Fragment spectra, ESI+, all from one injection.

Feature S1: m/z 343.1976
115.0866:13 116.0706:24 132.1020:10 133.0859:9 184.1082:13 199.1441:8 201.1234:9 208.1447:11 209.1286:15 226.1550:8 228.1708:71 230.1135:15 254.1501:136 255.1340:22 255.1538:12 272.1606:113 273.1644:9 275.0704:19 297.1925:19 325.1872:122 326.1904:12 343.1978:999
Best ion formula, uncertain: C15H27N4O5+. (p = 0.81). Retention 127 s.
Annotated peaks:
  343.1978: precursor
  325.1872: C15H25N4O4+ (H2O lost)
  297.1925: C14H25N4O3+ (CH2O2 lost)
  272.1606: C12H22N3O4+ (C3H5NO lost)
  255.1340: C12H19N2O4+ (C3H8N2O lost)
  254.1501: C12H20N3O3+ (C3H7NO2 lost)
  230.1135: C9H16N3O4+
  228.1708: C11H22N3O2+
  226.1550: C11H20N3O2+
  209.1286: C11H17N2O2+
  208.1447: C11H18N3O+
  201.1234: C9H17N2O3+
  199.1441: C10H19N2O2+
  184.1082: C8H14N3O2+
  133.0859: C6H13O3+
  132.1020: C6H14NO2+
  116.0706: C5H10NO2+
  115.0866: C5H11N2O+

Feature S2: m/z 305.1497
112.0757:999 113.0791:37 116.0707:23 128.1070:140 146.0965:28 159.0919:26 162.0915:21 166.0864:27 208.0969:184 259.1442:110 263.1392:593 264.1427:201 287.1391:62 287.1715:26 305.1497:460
Composition C16H21N2O4+; not identified further. (p = 0.98). Retention 128 s.
Annotated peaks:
  305.1497: precursor
  287.1391: C16H19N2O3+ (H2O lost)
  263.1392: C14H19N2O3+ (C2H2O lost)
  259.1442: C15H19N2O2+ (CH2O2 lost)
  208.0969: C11H14NO3+ (C5H7NO lost)
  128.1070: C7H14NO+
  112.0757: C6H10NO+

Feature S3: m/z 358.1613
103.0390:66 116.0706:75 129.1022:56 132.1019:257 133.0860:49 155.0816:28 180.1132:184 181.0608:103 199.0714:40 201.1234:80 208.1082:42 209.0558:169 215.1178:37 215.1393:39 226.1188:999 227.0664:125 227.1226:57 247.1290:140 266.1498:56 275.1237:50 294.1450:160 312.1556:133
Ion C15H24N3O7+, likely [M+H]+ of C15H23N3O7; structure open. (p = 0.82). Retention 128 s.
Annotated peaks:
  312.1556: C14H22N3O5+ (CH2O2 lost)
  294.1450: C14H20N3O4+ (CH2O2 + H2O lost)
  275.1237: C11H19N2O6+ (C4H5NO lost)
  266.1498: C13H20N3O3+ (C2H4O4 lost)
  247.1290: C10H19N2O5+
  227.0664: C9H11N2O5+
  226.1188: C10H16N3O3+
  209.0558: C9H9N2O4+
  208.1082: C10H14N3O2+
  201.1234: C9H17N2O3+
  181.0608: C8H9N2O3+
  180.1132: C9H14N3O+
  133.0860: C6H13O3+
  132.1019: C6H14NO2+
  129.1022: C6H13N2O+
  116.0706: C5H10NO2+
  103.0390: C4H7O3+

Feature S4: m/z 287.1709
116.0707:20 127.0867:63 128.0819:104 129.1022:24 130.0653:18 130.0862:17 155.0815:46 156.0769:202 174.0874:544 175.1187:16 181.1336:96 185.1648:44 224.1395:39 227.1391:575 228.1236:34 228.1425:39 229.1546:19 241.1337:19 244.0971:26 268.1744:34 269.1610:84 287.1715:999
Ion C12H23N4O4+, likely [M+H]+ of C12H22N4O4; structure open. (p = 0.95). Retention 128 s.
Annotated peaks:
  287.1715: precursor
  269.1610: C12H21N4O3+ (H2O lost)
  228.1236: C11H18NO4+ (CH5N3 lost)
  227.1391: C11H19N2O3+ (CH4N2O lost)
  224.1395: C11H18N3O2+ (CH5NO2 lost)
  185.1648: C10H21N2O+
  181.1336: C10H17N2O+
  174.0874: C6H12N3O3+
  156.0769: C6H10N3O2+
  155.0815: C7H11N2O2+
  129.1022: C6H13N2O+
  128.0819: C5H10N3O+
  127.0867: C6H11N2O+

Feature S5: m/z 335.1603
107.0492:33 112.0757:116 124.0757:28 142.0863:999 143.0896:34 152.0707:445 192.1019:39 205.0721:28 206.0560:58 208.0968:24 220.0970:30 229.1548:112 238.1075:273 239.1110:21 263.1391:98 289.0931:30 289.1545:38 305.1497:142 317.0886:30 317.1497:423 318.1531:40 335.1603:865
Ion C17H23N2O5+, likely [M+H]+ of C17H22N2O5; structure open. Likely class: Carboxylic acids and derivatives. (p = 0.99). Retention 129 s.
Annotated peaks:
  335.1603: precursor
  317.1497: C17H21N2O4+ (H2O lost)
  305.1497: C16H21N2O4+ (CH2O lost)
  263.1391: C14H19N2O3+ (C3H4O2 lost)
  238.1075: C12H16NO4+ (C5H7NO lost)
  152.0707: C8H10NO2+
  142.0863: C7H12NO2+
  112.0757: C6H10NO+

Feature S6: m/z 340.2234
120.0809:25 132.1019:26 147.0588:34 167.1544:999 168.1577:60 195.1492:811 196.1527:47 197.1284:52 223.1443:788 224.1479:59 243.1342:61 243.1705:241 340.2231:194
Best ion formula, uncertain: C17H30N3O4+. (p = 0.78). Retention 131 s.
Annotated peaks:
  340.2231: precursor
  243.1705: C12H23N2O3+ (C5H7NO lost)
  243.1342: C11H19N2O4+ (C6H11N lost)
  223.1443: C12H19N2O2+
  197.1284: C10H17N2O2+
  195.1492: C11H19N2O+
  167.1544: C10H19N2+

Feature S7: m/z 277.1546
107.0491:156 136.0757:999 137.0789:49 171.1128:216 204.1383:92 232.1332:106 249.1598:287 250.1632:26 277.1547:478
Tentative: Cyclo(Tyr-Leu) (C15H20N2O3, [M+H]+), CC(C)CC1NC(=O)C(Cc2ccc(O)cc2)NC1=O, or a close isomer. Retention 133 s.
Annotated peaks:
  277.1547: precursor
  249.1598: C14H21N2O2+ (CO lost)
  232.1332: C14H18NO2+ (CH3NO lost)
  171.1128: C8H15N2O2+
  136.0757: C8H10NO+
  107.0491: C7H7O+

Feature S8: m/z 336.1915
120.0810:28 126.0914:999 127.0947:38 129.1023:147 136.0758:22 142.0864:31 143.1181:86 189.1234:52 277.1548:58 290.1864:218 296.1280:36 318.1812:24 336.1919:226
Ion C17H26N3O4+, likely [M+H]+ of C17H25N3O4; structure open. (p = 0.99). Retention 133 s.
Candidates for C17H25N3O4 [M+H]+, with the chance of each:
  17% CC(=O)NCCCCC(N)C(=O)NC(Cc1ccccc1)C(=O)O (in silico)
  83% none of these
Annotated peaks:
  336.1919: precursor
  290.1864: C16H24N3O2+ (CH2O2 lost)
  277.1548: C15H21N2O3+ (C2H5NO lost)
  189.1234: C8H17N2O3+
  143.1181: C7H15N2O+
  129.1023: C6H13N2O+
  126.0914: C7H12NO+

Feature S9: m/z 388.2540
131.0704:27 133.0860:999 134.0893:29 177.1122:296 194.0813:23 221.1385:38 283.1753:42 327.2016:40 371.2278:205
Best structure, with high confidence: Octaethylene glycol, OCCOCCOCCOCCOCCOCCOCCOCCO (C16H34O9, [M+NH4]+). (p = 0.92). Retention 134 s.
Candidates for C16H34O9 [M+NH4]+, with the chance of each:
  92% Octaethylene glycol, OCCOCCOCCOCCOCCOCCOCCOCCO
  8% none of these
Annotated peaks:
  371.2278: C16H35O9+ (NH3 lost)
  327.2016: C14H31O8+ (C2H7NO lost)
  283.1753: C12H27O7+
  177.1122: C8H17O4+
  133.0860: C6H13O3+

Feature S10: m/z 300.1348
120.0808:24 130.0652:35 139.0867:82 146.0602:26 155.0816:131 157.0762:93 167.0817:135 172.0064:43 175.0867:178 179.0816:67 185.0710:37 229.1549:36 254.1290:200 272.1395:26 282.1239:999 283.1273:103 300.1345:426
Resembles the [M+H]+ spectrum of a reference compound (CC(C)CC1NC(=O)C2CC3(O)c4ccccc4NC3N2C1=O, m/z 316.1656); the precursor differs by -CH4. So [M+H]+ of C16H17N3O3. The link is tentative. Retention 135 s.
Annotated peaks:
  300.1345: precursor
  282.1239: C16H16N3O2+ (H2O lost)
  272.1395: C15H18N3O2+ (CO lost)
  254.1290: C15H16N3O+ (CH2O2 lost)
  185.0710: C11H9N2O+
  179.0816: C9H11N2O2+
  175.0867: C10H11N2O+
  167.0817: C8H11N2O2+
  157.0762: C10H9N2+
  155.0816: C7H11N2O2+
  146.0602: C9H8NO+
  139.0867: C7H11N2O+
  130.0652: C9H8N+
  120.0808: C8H10N+

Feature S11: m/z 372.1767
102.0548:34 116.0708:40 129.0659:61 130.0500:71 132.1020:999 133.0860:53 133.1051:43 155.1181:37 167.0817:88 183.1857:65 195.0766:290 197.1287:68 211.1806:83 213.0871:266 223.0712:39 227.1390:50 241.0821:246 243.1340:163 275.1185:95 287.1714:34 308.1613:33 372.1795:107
Ion C16H26N3O7+, likely [M+H]+ of C16H25N3O7; structure open. (p = 0.71). Retention 137 s.
Candidates, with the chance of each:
  5% Glu-Glu-Ile, CCC(C)C(NC(=O)C(CCC(=O)O)NC(=O)C(N)CCC(=O)O)C(=O)O as [M+H-H2O]+
  4% Glu-Glu-Leu, CC(C)CC(NC(=O)C(CCC(=O)O)NC(=O)C(N)CCC(=O)O)C(=O)O as [M+H-H2O]+
  4% CCC(C)C(NC(=O)C(CCC(=O)O)NC(=O)C1CCC(=O)N1)C(=O)O as [M+H]+ (in silico)
  87% none of these
Annotated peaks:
  372.1795: precursor
  243.1340: C11H19N2O4+
  241.0821: C10H13N2O5+
  227.1390: C11H19N2O3+
  213.0871: C9H13N2O4+
  211.1806: C12H23N2O+
  197.1287: C10H17N2O2+
  195.0766: C9H11N2O3+
  183.1857: C11H23N2+
  167.0817: C8H11N2O2+
  133.0860: C6H13O3+
  132.1020: C6H14NO2+
  130.0500: C5H8NO3+
  129.0659: C5H9N2O2+
  116.0708: C5H10NO2+

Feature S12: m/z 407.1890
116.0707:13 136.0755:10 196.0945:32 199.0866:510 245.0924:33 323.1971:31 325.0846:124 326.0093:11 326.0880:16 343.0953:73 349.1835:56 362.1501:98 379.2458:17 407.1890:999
No annotation. Retention 138 s.

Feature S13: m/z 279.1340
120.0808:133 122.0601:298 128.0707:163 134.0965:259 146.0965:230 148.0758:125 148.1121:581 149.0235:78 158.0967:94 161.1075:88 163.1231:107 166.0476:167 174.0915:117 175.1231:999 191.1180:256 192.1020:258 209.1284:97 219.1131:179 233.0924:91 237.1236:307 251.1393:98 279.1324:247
Ion C14H19N2O4+, likely [M+H]+ of C14H18N2O4; structure open. (p = 0.82). Retention 139 s.
Annotated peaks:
  279.1324: precursor
  251.1393: C13H19N2O3+ (CO lost)
  237.1236: C12H17N2O3+ (C2H2O lost)
  233.0924: C12H13N2O3+ (C2H6O lost)
  219.1131: C12H15N2O2+ (C2H4O2 lost)
  209.1284: C11H17N2O2+ (C3H2O2 lost)
  192.1020: C11H14NO2+ (C3H5NO2 lost)
  191.1180: C11H15N2O+ (C3H4O3 lost)
  175.1231: C11H15N2+
  174.0915: C11H12NO+
  163.1231: C10H15N2+
  161.1075: C10H13N2+
  158.0967: C11H12N+
  149.0235: C8H5O3+
  148.1121: C10H14N+
  148.0758: C9H10NO+
  146.0965: C10H12N+
  134.0965: C9H12N+
  128.0707: C6H10NO2+
  122.0601: C7H8NO+
  120.0808: C8H10N+

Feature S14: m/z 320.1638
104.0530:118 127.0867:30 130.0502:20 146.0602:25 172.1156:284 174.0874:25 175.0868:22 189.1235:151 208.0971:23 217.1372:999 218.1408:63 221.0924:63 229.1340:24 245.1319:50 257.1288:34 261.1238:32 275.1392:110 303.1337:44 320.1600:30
Ion C13H26N3O4S+, likely [M+H]+ of C13H25N3O4S; structure open. Likely class: Carboxylic acids and derivatives. (p = 0.96). Retention 140 s.
Candidates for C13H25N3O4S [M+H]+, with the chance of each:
  11% Met-Leu-Gly, CSCCC(N)C(=O)NC(CC(C)C)C(=O)NCC(=O)O
  8% Met-Ile-Gly, CCC(C)C(NC(=O)C(N)CCSC)C(=O)NCC(=O)O
  81% none of these
Annotated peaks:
  245.1319: C11H21N2O2S+ (C2H5NO2 lost)
  217.1372: C10H21N2OS+
  189.1235: C8H17N2O3+
  172.1156: C9H18NS+
  104.0530: C4H10NS+

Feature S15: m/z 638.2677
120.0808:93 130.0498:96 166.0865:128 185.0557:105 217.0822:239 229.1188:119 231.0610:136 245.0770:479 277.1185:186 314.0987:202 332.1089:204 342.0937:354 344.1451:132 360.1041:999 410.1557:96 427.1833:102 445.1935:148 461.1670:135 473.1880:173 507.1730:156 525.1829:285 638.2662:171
Ion C28H40N5O12+, likely [M+H]+ of C28H39N5O12; structure open. (p = 0.98). Retention 141 s.
Annotated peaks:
  638.2662: precursor
  525.1829: C22H29N4O11+
  507.1730: C22H27N4O10+
  473.1880: C19H29N4O10+
  445.1935: C18H29N4O9+
  427.1833: C18H27N4O8+
  410.1557: C18H24N3O8+
  360.1041: C13H18N3O9+
  344.1451: C14H22N3O7+
  342.0937: C13H16N3O8+
  332.1089: C12H18N3O8+
  314.0987: C12H16N3O7+
  277.1185: C14H17N2O4+
  245.0770: C9H13N2O6+
  231.0610: C8H11N2O6+
  229.1188: C10H17N2O4+
  217.0822: C8H13N2O5+
  185.0557: C7H9N2O4+
  166.0865: C9H12NO2+
  130.0498: C5H8NO3+
  120.0808: C8H10N+

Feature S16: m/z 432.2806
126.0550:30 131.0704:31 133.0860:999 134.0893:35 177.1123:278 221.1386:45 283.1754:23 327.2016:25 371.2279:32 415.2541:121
Best structure, with high confidence: Nonaethylene glycol, OCCOCCOCCOCCOCCOCCOCCOCCOCCO (C18H38O10, [M+NH4]+). (p = 0.92). Retention 145 s.
Candidates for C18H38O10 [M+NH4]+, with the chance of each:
  92% Nonaethylene glycol, OCCOCCOCCOCCOCCOCCOCCOCCOCCO
  8% none of these
Annotated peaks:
  415.2541: C18H39O10+ (NH3 lost)
  221.1386: C10H21O5+
  177.1123: C8H17O4+
  133.0860: C6H13O3+

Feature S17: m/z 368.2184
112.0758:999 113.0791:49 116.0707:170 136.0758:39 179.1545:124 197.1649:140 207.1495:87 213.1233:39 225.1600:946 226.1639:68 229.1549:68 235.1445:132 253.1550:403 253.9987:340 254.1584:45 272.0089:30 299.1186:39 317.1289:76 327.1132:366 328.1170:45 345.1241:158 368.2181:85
Ion C18H30N3O5+, likely [M+H]+ of C18H29N3O5; structure open. (p = 0.97). Retention 148 s.
Annotated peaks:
  368.2181: precursor
  253.1550: C13H21N2O3+
  235.1445: C13H19N2O2+
  229.1549: C11H21N2O3+
  225.1600: C12H21N2O2+
  207.1495: C12H19N2O+
  197.1649: C11H21N2O+
  179.1545: C11H19N2+
  116.0707: C5H10NO2+
  112.0758: C6H10NO+

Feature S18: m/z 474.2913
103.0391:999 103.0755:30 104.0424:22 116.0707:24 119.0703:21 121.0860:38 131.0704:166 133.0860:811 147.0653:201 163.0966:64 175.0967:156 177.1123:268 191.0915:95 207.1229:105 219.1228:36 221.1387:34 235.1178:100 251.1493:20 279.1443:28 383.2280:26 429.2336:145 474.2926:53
Ion C20H44NO11+, likely [M+NH4]+ of C20H40O11; structure open. (p = 0.95). Retention 149 s.
Candidates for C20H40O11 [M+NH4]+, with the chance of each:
  19% CCOC(=O)COCCOCCOCCOCCOCCOCCOCCOCCO (in silico)
  81% none of these
Annotated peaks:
  474.2926: precursor
  429.2336: C18H37O11+ (C2H7N lost)
  235.1178: C10H19O6+
  207.1229: C9H19O5+
  191.0915: C8H15O5+
  177.1123: C8H17O4+
  175.0967: C8H15O4+
  163.0966: C7H15O4+
  147.0653: C6H11O4+
  133.0860: C6H13O3+
  131.0704: C6H11O3+
  103.0391: C4H7O3+

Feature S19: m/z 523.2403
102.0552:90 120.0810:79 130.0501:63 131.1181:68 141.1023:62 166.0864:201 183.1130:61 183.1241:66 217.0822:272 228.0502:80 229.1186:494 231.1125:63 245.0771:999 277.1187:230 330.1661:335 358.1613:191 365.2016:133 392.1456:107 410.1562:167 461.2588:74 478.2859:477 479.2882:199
Ion C24H35N4O9+, likely [M+H]+ of C24H34N4O9; structure open. (p = 0.97). Retention 150 s.
Annotated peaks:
  410.1562: C18H24N3O8+
  392.1456: C18H22N3O7+
  358.1613: C15H24N3O7+
  330.1661: C14H24N3O6+
  277.1187: C14H17N2O4+
  245.0771: C9H13N2O6+
  231.1125: C13H15N2O2+
  229.1186: C10H17N2O4+
  228.0502: C9H10NO6+
  217.0822: C8H13N2O5+
  183.1241: C8H15N4O+
  183.1130: C9H15N2O2+
  166.0864: C9H12NO2+
  141.1023: C7H13N2O+
  131.1181: C6H15N2O+
  130.0501: C5H8NO3+
  120.0810: C8H10N+
  102.0552: C4H8NO2+

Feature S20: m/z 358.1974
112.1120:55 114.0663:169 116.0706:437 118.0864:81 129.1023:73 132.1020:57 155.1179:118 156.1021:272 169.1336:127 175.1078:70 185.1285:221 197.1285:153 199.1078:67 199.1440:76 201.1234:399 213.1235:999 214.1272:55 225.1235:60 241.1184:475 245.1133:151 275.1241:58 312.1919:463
Ion C16H28N3O6+, likely [M+H]+ of C16H27N3O6; structure open. (p = 0.99). Retention 152 s.
Annotated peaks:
  312.1919: C15H26N3O4+ (CH2O2 lost)
  275.1241: C11H19N2O6+ (C5H9N lost)
  245.1133: C10H17N2O5+
  241.1184: C11H17N2O4+
  225.1235: C11H17N2O3+
  213.1235: C10H17N2O3+
  201.1234: C9H17N2O3+
  199.1440: C10H19N2O2+
  199.1078: C9H15N2O3+
  197.1285: C10H17N2O2+
  185.1285: C9H17N2O2+
  175.1078: C7H15N2O3+
  169.1336: C9H17N2O+
  156.1021: C8H14NO2+
  155.1179: C8H15N2O+
  132.1020: C6H14NO2+
  129.1023: C6H13N2O+
  118.0864: C5H12NO2+
  116.0706: C5H10NO2+
  114.0663: C4H8N3O+
  112.1120: C7H14N+

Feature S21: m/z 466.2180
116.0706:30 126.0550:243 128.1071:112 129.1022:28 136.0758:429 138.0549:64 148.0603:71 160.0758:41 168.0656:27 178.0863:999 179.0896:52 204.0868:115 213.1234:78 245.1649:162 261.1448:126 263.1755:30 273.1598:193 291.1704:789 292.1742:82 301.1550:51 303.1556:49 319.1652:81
Ion C22H32N3O8+, likely [M+H]+ of C22H31N3O8; structure open. (p = 0.91). Retention 155 s.
Annotated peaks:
  319.1652: C17H23N2O4+
  303.1556: C13H23N2O6+
  301.1550: C17H21N2O3+
  291.1704: C16H23N2O3+
  273.1598: C16H21N2O2+
  261.1448: C11H21N2O5+
  245.1649: C15H21N2O+
  213.1234: C10H17N2O3+
  204.0868: C8H14NO5+
  178.0863: C10H12NO2+
  160.0758: C10H10NO+
  148.0603: C5H10NO4+
  138.0549: C7H8NO2+
  136.0758: C8H10NO+
  128.1071: C7H14NO+
  126.0550: C6H8NO2+

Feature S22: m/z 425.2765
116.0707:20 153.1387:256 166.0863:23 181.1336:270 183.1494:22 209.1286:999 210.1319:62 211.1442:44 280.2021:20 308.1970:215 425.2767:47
Ion C21H37N4O5+, likely [M+H]+ of C21H36N4O5; structure open. (p = 0.93). Retention 157 s.
Annotated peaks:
  425.2767: precursor
  308.1970: C16H26N3O3+
  211.1442: C11H19N2O2+
  209.1286: C11H17N2O2+
  181.1336: C10H17N2O+
  153.1387: C9H17N2+

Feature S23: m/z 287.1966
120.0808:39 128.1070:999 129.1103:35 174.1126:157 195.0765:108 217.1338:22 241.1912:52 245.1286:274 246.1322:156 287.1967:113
Ion C14H27N2O4+, likely [M+H]+ of C14H26N2O4; structure open. (p = 0.98). Retention 158 s.
Annotated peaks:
  287.1967: precursor
  241.1912: C13H25N2O2+ (CH2O2 lost)
  174.1126: C8H16NO3+
  128.1070: C7H14NO+

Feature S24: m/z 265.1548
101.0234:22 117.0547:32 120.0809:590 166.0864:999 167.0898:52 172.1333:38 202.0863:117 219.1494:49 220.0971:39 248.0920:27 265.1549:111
Ion C14H21N2O3+, likely [M+H]+ of C14H20N2O3; structure open. (p = 0.98). Retention 163 s.
Candidates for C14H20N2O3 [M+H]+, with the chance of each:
  14% Valylphenylalanine, CC(C)C(N)C(=O)NC(Cc1ccccc1)C(=O)O
  4% 2-(5-aminopentanoylamino)-3-phenylpropanoic acid, NCCCCC(=O)NC(Cc1ccccc1)C(=O)O
  82% none of these
Annotated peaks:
  265.1549: precursor
  219.1494: C13H19N2O+ (CH2O2 lost)
  202.0863: C12H12NO2+ (C2H9NO lost)
  166.0864: C9H12NO2+ (C5H9NO lost)
  120.0809: C8H10N+

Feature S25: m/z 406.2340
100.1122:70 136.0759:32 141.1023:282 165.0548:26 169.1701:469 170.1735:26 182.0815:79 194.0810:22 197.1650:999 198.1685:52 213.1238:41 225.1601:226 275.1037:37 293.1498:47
Ion C21H32N3O5+, likely [M+H]+ of C21H31N3O5; structure open. (p = 0.95). Retention 165 s.
Annotated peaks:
  293.1498: C15H21N2O4+
  225.1601: C12H21N2O2+
  213.1238: C10H17N2O3+
  197.1650: C11H21N2O+
  182.0815: C9H12NO3+
  169.1701: C10H21N2+
  141.1023: C7H13N2O+
  100.1122: C6H14N+

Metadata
Species: Pedobacter sp. CF074
Acquired on: Q Exactive
Strain: Pedobacter sp. CF074
Extract: methanol-water (1:1)
Medium: R2A
Method: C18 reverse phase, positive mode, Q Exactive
Material: culture supernatant
Title: Populus trees 153 microbial isolates
